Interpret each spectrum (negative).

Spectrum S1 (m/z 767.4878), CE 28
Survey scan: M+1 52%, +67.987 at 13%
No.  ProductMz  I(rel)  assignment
1  767.487  40  C42H72O10P- (precursor)
2  300.967  5
3  280.237  5
4  279.233  100  C18H31O2-
5  278.220  7
6  277.218  78  C18H29O2-
What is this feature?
Lipid: PG 18:2_18:3 (C42H73O10P, [M-H]-). Eluted at 450 s.

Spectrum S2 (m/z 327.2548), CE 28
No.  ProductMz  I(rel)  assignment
1  283.244  33
2  282.253  6
3  281.249  100  C18H33O2- (CH2O2 lost)
4  229.196  5  C17H25- (C2H10O4 lost)
5  59.014  15  C2H3O2-
Best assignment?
Composition C19H35O4-; not identified further. (p = 1.00). Eluted at 431 s.

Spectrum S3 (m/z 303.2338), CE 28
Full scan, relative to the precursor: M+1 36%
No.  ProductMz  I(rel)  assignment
1  303.234  100  C20H31O2- (precursor)
2  300.966  5
3  259.242  8  C19H31- (CO2 lost)
4  257.103  4
5  231.207  1
6  199.099  2
7  155.071  1
8  113.061  1  C6H9O2-
9  99.045  2  C5H7O2-
10  87.009  4
11  73.029  2  C3H5O2-
12  71.013  2  C3H3O2-
13  59.014  8  C2H3O2-
14  57.035  2  C3H5O-
What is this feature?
Composition C20H31O2-; not identified further. Possibly formed in the source. (p = 0.96). Eluted at 429 s.

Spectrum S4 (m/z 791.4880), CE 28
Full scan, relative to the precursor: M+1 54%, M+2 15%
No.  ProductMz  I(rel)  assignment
1  791.488  49  C44H72O10P- (precursor)
2  303.234  5  C20H31O2-
3  301.218  32  C20H29O2-
4  280.237  6
5  279.233  100  C18H31O2-
6  277.218  7  C18H29O2-
7  257.228  8  C19H29-
8  152.996  5  C3H6O5P-
Best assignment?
phosphatidylglycerol (or its isomer BMP); PG 18:2_20:5; C44H73O10P; [M-H]-. Eluted at 445 s.

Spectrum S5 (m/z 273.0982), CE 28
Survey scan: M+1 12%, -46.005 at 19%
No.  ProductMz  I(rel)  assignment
1  273.098  74  C12H17O7- (precursor)
2  213.151  7
3  213.077  83  C10H13O5- (C2H4O2 lost)
4  185.082  18  C9H13O4- (C3H4O3 lost)
5  169.087  15  C9H13O3-
6  151.076  6  C9H11O2-
7  127.040  7  C6H7O3-
8  125.061  7  C7H9O2-
9  99.046  7  C5H7O2-
10  97.066  13  C6H9O-
11  87.009  100  C3H3O3-
12  73.029  7  C3H5O2-
13  59.014  42  C2H3O2-
14  57.035  12  C3H5O-
Identity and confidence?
Composition C12H17O7-; not identified further. (p = 0.99). Eluted at 432 s.

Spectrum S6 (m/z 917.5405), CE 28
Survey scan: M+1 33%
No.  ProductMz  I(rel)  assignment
1  917.540  100  C47H82O15P- (precursor)
2  899.531  3  C47H80O14P- (H2O lost)
3  599.318  3
4  581.310  4  C27H50O11P-
5  419.259  5
6  335.222  4  C20H31O4-
7  300.957  4
8  297.039  4  C9H14O9P-
9  283.265  42  C18H35O2-
10  241.012  32  C6H10O8P-
11  223.001  6  C6H8O7P-
12  152.996  11  C3H6O5P-
13  96.970  4  H2O4P-
14  78.959  16  O3P-
Which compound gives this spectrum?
C47H82O15P-; most likely C47H83O15P as [M-H]-. No structure assigned. (p = 0.96). Eluted at 448 s.

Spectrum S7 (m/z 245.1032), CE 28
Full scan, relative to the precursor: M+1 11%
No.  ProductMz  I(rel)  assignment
1  245.103  89  C11H17O6- (precursor)
2  201.113  13  C10H17O4- (CO2 lost)
3  185.082  34  C9H13O4- (C2H4O2 lost)
4  183.103  18  C10H15O3- (CH2O3 lost)
5  143.071  13  C7H11O3-
6  139.077  4  C8H11O2-
7  99.046  5  C5H7O2-
8  97.066  10  C6H9O-
9  87.009  100  C3H3O3-
10  59.014  27  C2H3O2-
11  57.035  6  C3H5O-
Identity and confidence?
Composition C11H17O6-; not identified further. (p = 1.00). Eluted at 432 s.

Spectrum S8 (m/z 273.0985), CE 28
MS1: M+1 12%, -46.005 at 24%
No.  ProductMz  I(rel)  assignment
1  273.098  73  C12H17O7- (precursor)
2  213.077  81  C10H13O5- (C2H4O2 lost)
3  213.054  4
4  185.082  21  C9H13O4- (C3H4O3 lost)
5  169.087  17  C9H13O3-
6  127.040  6  C6H7O3-
7  125.097  5  C8H13O-
8  125.061  6  C7H9O2-
9  99.046  5  C5H7O2-
10  97.066  12  C6H9O-
11  87.009  100  C3H3O3-
12  73.029  5  C3H5O2-
13  59.014  44  C2H3O2-
14  57.035  10  C3H5O-
Which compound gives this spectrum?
Composition C12H17O7-; not identified further. (p = 0.99). Eluted at 441 s.

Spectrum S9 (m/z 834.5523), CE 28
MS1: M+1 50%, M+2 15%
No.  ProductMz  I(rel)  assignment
1  834.550  15  C43H81NO12P- (precursor)
2  775.534  8
3  774.531  40  C41H77NO10P- (C2H4O2 lost)
4  757.524  5
5  756.519  26  C41H75NO9P- (C2H6O3 lost)
6  307.228  6  C19H31O3-
7  294.216  7
8  293.213  100  C18H29O3-
9  255.233  89  C16H31O2-
10  224.070  7  C7H15NO5P-
11  185.119  8  C10H17O3-
12  168.044  12  C4H11NO4P-
13  152.996  6  C3H6O5P-
14  78.959  15  O3P-
Identity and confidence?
[M+HCOO]- of PC 34:2;O2, C42H80NO10P. (p = 0.92). Eluted at 449 s.

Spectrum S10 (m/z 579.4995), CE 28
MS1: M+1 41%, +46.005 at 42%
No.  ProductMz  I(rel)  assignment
1  579.501  100  C36H67O5- (precursor)
2  561.489  8  C36H65O4- (H2O lost)
3  537.487  3  C34H65O4- (C2H2O lost)
4  535.509  5  C35H67O3- (CO2 lost)
5  521.462  3
6  519.484  3
7  517.506  5
8  515.492  2
9  491.485  3  C33H63O2- (C3H4O3 lost)
10  300.951  3
11  87.009  2  C3H3O3-
12  73.029  4  C3H5O2-
13  59.014  5  C2H3O2-
14  57.035  3  C3H5O-
Annotation?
Composition C36H67O5-; not identified further. (p = 0.96). Eluted at 434 s.

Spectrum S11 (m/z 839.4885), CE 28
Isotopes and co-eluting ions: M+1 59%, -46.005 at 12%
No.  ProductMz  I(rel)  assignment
1  839.491  100  C48H72O10P- (precursor)
2  780.516  10
3  327.233  28  C22H31O2-
4  301.218  36  C20H29O2-
5  300.978  10
6  283.265  16  C18H35O2-
7  283.236  5
8  257.228  8  C19H29-
9  255.233  12  C16H31O2-
10  196.039  4  C9H8O5-•
11  152.996  16  C3H6O5P-
12  78.959  9  O3P-
13  61.988  9
14  59.014  8  C2H3O2-
Which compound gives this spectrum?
Lipid: PG 20:5_22:6 (C48H73O10P, [M-H]-). Eluted at 442 s.

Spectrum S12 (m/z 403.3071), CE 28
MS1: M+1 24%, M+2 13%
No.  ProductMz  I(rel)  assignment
1  185.812  20
2  164.210  20
3  158.205  21
4  143.072  21  C7H11O3-
5  113.061  48  C6H9O2-
6  101.024  19  C4H5O3-
7  99.045  44  C5H7O2-
8  97.066  53  C6H9O-
9  87.009  100  C3H3O3-
10  73.029  29
11  71.013  24  C3H3O2-
12  59.014  71  C2H3O2-
13  57.035  42  C3H5O-
Which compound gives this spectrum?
Ion formula probably C22H43O6-. (p = 0.68). Eluted at 435 s.

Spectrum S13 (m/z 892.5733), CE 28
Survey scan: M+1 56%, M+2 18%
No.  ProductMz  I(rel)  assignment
1  833.553  23
2  832.551  100  C47H79NO9P- (C2H4O2 lost)
3  506.324  5  C25H49NO7P-
4  343.229  16  C22H31O3-
5  325.217  5  C22H29O2-
6  299.238  6  C21H31O-
7  282.252  6
8  281.251  56
9  255.233  10  C16H31O2-
10  241.197  5  C18H25-
11  224.069  6  C7H15NO5P-
12  213.245  8
13  168.043  7  C4H11NO4P-
14  78.959  8  O3P-
Identity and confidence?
[M+HCOO]- of PC 40:7;O, C48H82NO9P. (p = 0.95). Eluted at 440 s.

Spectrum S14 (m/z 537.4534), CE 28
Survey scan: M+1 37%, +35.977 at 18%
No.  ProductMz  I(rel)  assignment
1  537.452  100  C33H61O5- (precursor)
2  519.441  9  C33H59O4- (H2O lost)
3  493.459  6
4  479.405  8
5  475.453  4  C32H59O2- (CH2O3 lost)
6  463.413  5
7  423.386  16  C27H51O3-
8  300.966  4
9  213.023  8
10  113.061  6  C6H9O2-
11  87.008  5  C3H3O3-
12  61.988  6
13  59.014  35  C2H3O2-
14  57.035  12  C3H5O-
What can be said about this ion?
Composition C33H61O5-; not identified further. (p = 0.93). Eluted at 436 s.

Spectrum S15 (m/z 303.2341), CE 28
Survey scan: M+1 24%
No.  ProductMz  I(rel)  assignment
1  303.234  100  C20H31O2- (precursor)
2  300.959  3
3  259.243  10  C19H31- (CO2 lost)
4  257.104  3
5  150.016  1
6  113.061  2  C6H9O2-
7  97.066  2  C6H9O-
8  89.025  2
9  87.009  7
10  73.029  2  C3H5O2-
11  71.013  2  C3H3O2-
12  64.016  1
13  59.014  9  C2H3O2-
14  57.035  3  C3H5O-
What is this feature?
Composition C20H31O2-; not identified further. Possibly formed in the source. (p = 0.96). Eluted at 438 s.

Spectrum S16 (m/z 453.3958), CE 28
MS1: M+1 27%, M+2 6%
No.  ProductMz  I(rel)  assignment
1  453.396  100  C28H53O4- (precursor)
2  436.388  2
3  435.385  27  C28H51O3- (H2O lost)
4  421.140  1
5  391.396  12  C27H51O- (CH2O3 lost)
6  59.014  1  C2H3O2-
What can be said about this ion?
Composition C28H53O4-; not identified further. Class: Fatty Acyls. (p = 1.00). Eluted at 430 s.

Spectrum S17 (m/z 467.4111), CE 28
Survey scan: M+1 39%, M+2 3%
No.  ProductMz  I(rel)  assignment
1  467.411  100  C29H55O4- (precursor)
2  450.401  3
3  449.402  28  C29H53O3- (H2O lost)
4  423.384  2  C27H51O3- (C2H4O lost)
5  406.411  2
6  405.412  19  C28H53O- (CH2O3 lost)
7  300.970  4
8  283.264  2  C18H35O2-
9  213.170  6
10  96.960  3
11  61.988  2
12  59.014  2  C2H3O2-
13  57.035  2  C3H5O-
14  51.936  2
Identity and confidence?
C29H55O4-; most likely C29H56O4 as [M-H]-. No structure assigned. (p = 0.93). Eluted at 441 s.

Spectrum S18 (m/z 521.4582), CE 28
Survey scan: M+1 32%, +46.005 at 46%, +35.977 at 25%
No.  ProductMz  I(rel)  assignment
1  521.459  100  C33H61O4- (precursor)
2  503.452  8
3  480.451  7
4  479.448  47  C31H59O3- (C2H2O lost)
5  463.416  6  C30H55O3- (C3H6O lost)
6  459.458  3  C32H59O- (CH2O3 lost)
7  325.312  3  C21H41O2-
8  61.988  2
9  57.940  3
Which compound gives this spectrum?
Composition C33H61O4-; not identified further. (p = 0.98). Eluted at 435 s.

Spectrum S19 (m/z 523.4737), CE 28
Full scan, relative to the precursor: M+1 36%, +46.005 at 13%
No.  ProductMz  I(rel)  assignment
1  523.474  100  C33H63O4- (precursor)
2  506.469  3
3  505.464  26  C33H61O3- (H2O lost)
4  493.462  3  C32H61O3- (CH2O lost)
5  466.436  8
6  465.432  56  C30H57O3- (C3H6O lost)
7  437.402  5  C28H53O3- (C5H10O lost)
8  326.316  2
9  300.954  3
10  213.264  5
11  78.959  4
12  73.029  17  C3H5O2-
13  59.014  10  C2H3O2-
14  57.035  4  C3H5O-
What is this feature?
Composition C33H63O4-; not identified further. (p = 0.94). Eluted at 444 s.

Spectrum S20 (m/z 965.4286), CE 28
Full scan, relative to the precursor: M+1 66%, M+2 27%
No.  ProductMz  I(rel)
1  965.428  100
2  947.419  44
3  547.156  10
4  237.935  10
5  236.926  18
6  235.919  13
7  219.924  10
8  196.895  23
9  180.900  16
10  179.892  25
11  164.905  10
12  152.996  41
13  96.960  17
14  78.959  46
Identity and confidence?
Unassigned. Eluted at 443 s.

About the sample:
Organism: Mus musculus
Mass spectrometer: Thermo Q Exactive HF hybrid Orbitrap
Material: liver
Medium: standard chow diet
Title: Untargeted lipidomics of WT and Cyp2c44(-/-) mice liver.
